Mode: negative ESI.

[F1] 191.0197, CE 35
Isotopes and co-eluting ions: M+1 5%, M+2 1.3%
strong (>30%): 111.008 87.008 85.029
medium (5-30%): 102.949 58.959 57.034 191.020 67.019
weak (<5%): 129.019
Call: Main product ions: 111.008 C5H3O3-, 87.008 C3H3O3-, 85.029 C4H5O2-, 57.034 C3H5O-. Level 2: Citric acid | C6H8O7 | [M-H]- | O=C(O)CC(O)(CC(=O)O)C(=O)O. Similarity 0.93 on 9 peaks. RT 2.5 min.

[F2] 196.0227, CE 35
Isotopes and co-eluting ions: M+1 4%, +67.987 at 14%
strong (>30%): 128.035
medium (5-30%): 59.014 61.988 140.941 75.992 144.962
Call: The ion is C6H7NNaO5-. Another ion of the same compound would help confirm this. RT 2.4 min.

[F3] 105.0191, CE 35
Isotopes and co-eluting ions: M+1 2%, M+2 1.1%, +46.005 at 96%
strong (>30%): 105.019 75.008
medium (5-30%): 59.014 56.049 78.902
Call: The ion is C3H5O4-. RT 2.6 min.

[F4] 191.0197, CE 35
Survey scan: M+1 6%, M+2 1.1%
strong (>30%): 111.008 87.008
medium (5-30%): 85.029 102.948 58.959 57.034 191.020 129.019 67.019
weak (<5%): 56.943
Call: Level 2: Citric acid | C6H8O7 | [M-H]- | O=C(O)CC(O)(CC(=O)O)C(=O)O. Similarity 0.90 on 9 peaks. RT 2.5 min.

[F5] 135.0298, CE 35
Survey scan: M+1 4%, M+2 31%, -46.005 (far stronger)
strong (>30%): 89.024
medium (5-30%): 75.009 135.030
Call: The ion is C4H7O5-. RT 2.5 min.

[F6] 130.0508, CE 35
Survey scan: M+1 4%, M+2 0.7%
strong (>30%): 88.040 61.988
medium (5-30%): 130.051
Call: The ion is C5H8NO3-. Likely class: Carboxylic acids and derivatives. RT 2.6 min.

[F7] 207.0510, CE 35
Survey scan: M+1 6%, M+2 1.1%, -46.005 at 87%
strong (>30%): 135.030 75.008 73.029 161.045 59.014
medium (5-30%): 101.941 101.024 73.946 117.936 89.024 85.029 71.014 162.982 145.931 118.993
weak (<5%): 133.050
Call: The ion is C7H11O7-. RT 2.5 min.

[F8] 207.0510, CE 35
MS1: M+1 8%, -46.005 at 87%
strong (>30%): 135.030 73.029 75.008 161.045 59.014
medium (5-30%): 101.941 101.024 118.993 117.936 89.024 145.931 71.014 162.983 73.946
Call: The ion is C7H11O7-. RT 2.4 min.

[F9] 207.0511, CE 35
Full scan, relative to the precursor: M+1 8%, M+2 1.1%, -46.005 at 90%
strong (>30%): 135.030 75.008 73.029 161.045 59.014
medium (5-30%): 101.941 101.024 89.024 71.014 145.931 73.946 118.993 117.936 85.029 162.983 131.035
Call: The ion is C7H11O7-. RT 2.6 min.

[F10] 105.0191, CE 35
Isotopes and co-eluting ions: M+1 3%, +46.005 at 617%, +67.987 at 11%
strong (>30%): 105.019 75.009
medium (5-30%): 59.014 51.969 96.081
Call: The ion is C3H5O4-. RT 2.5 min.

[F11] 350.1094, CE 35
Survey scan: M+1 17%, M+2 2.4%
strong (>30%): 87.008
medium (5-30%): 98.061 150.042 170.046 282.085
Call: C13H20NO10-; most likely C13H21NO10 as [M-H]-. No structure assigned. RT 2.4 min.
Chance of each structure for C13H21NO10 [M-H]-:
  N-Acetyl-9-O-acetylneuraminic acid, CC(=O)NC1C(O)CC(O)(C(=O)O)OC1C(O)C(O)COC(C)=O: 47%
  7-O-Acetyl-N-acetylneuraminic acid, CC(=O)NC1C(O)CC(O)(C(=O)O)OC1C(OC(C)=O)C(O)CO: 10%
  CC(=O)NC(C(O)CC(=O)C(=O)O)C(O)C(O)C(O)COC(C)=O: 5%
  CC(=O)NC1C(O)CC(O)(C(=O)O)OC1C(O)C(CO)OC(C)=O: 4%
  CC(=O)NC1C(OC(C)=O)CC(O)(C(=O)O)OC1C(O)C(O)CO: 3%
  something else: 31%

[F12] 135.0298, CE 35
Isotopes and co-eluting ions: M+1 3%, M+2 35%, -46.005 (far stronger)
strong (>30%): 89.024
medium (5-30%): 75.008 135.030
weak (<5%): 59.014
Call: Main product ions: 89.024 C3H5O3-, 75.008 C2H3O3-. The ion is C4H7O5-. RT 2.6 min.

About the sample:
Sample origin: Homo sapiens
MS platform: Thermo Fusion Tribrid Orbitrap
Study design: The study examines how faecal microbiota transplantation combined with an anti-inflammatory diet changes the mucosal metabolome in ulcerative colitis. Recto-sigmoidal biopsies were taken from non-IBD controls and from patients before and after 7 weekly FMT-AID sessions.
Material: colon biopsy
Treatment: before FMT-AID
Clinical group: ulcerative colitis
This injection: chromatography: Reversed phase; ACQUITY UPLC CSH C18 (100 x 1 mm, 1.7 um); factor: Pre-FMT
Dataset: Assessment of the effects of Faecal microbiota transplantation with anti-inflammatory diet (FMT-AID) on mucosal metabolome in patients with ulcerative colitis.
